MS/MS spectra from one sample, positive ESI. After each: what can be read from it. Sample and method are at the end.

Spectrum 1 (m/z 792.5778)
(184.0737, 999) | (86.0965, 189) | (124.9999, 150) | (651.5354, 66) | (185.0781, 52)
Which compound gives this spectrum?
[M+H]+ of PC 34:1;O2, C42H82NO10P. Estimated probability 0.90. Retention 358 s.
Peak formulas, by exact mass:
- 86.0965 = C5H12N+
- 651.5354 = C36H76O7P+

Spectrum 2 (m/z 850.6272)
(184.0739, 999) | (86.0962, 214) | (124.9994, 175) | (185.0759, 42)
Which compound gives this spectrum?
Likely formula C49H88NO8P ([M+H]+, ion C49H89NO8P+). Class: Glycerophospholipids. Estimated probability 0.98. Retention 399 s.
Peak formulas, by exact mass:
- 86.0962 = C5H12N+

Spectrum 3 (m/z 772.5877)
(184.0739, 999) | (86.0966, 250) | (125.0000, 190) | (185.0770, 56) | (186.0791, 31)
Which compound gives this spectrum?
Composition C43H83NO8P+; not identified further. Class: Glycerophospholipids. Estimated probability 0.99. Retention 354 s.
Peak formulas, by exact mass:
- 86.0966 = C5H12N+

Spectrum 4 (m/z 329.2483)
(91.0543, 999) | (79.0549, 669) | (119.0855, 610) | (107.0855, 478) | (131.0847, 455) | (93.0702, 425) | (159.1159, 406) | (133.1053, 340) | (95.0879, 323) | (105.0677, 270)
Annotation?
Composition C22H33O2+; not identified further. Estimated probability 0.99. Retention 229 s.
Peak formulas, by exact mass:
- 79.0549 = C6H7+
- 91.0543 = C7H7+
- 93.0702 = C7H9+
- 107.0855 = C8H11+
- 119.0855 = C9H11+
- 131.0847 = C10H11+
- 159.1159 = C12H15+

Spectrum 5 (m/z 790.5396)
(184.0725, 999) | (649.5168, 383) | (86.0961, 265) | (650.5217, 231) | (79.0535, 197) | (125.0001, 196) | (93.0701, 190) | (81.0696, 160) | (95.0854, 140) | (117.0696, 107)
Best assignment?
Composition C45H77NO8P+; not identified further. Class: Glycerophospholipids. Estimated probability 0.98. Retention 330 s.
Peak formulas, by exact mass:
- 79.0535 = C6H7+
- 81.0696 = C6H9+
- 86.0961 = C5H12N+
- 93.0701 = C7H9+
- 95.0854 = C7H11+
- 117.0696 = C9H9+

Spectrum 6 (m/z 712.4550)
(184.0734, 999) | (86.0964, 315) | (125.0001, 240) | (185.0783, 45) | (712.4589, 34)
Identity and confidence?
Composition C38H67NO9P+; not identified further. Estimated probability 0.96. Retention 223 s.
Peak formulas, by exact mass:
- 86.0964 = C5H12N+
- 712.4589 = precursor

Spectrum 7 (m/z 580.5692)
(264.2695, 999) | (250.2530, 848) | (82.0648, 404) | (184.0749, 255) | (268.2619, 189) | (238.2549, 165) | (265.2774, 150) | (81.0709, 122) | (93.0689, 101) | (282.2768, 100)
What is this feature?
ceramide; Cer 37:1;O2; C37H73NO3; [M+H]+. Retention 402 s.
Peak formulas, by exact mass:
- 81.0709 = C6H9+
- 82.0648 = C5H8N+
- 93.0689 = C7H9+
- 250.2530 = C17H32N+
- 264.2695 = C18H34N+

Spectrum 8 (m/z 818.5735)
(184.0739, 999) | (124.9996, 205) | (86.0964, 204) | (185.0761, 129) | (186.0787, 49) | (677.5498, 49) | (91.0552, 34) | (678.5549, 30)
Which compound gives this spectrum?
Composition C47H81NO8P+; not identified further. Class: Glycerophospholipids. Estimated probability 0.96. Retention 382 s.
Peak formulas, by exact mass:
- 86.0964 = C5H12N+

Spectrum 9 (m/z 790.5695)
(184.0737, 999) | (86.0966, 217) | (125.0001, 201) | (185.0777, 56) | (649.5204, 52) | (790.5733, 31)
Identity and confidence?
[M+H]+ of PC O-38:7, C46H80NO7P. Estimated probability 0.94. Retention 335 s.
Peak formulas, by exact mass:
- 86.0966 = C5H12N+
- 790.5733 = precursor

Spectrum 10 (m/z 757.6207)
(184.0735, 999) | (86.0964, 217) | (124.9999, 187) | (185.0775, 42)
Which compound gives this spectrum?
sphingomyelin; SM 38:2;O2; C43H85N2O6P; [M+H]+. Retention 356 s.
Peak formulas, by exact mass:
- 86.0964 = C5H12N+

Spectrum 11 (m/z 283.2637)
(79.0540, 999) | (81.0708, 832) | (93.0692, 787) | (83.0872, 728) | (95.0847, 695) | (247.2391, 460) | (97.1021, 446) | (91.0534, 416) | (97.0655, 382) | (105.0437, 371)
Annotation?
Likely formula C18H34O2 ([M+H]+, ion C18H35O2+). Estimated probability 0.95. Retention 252 s.
Peak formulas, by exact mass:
- 79.0540 = C6H7+
- 81.0708 = C6H9+
- 91.0534 = C7H7+
- 93.0692 = C7H9+
- 95.0847 = C7H11+
- 97.0655 = C6H9O+
- 97.1021 = C7H13+

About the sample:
MS platform: maXis
Run type: pooled QC
Data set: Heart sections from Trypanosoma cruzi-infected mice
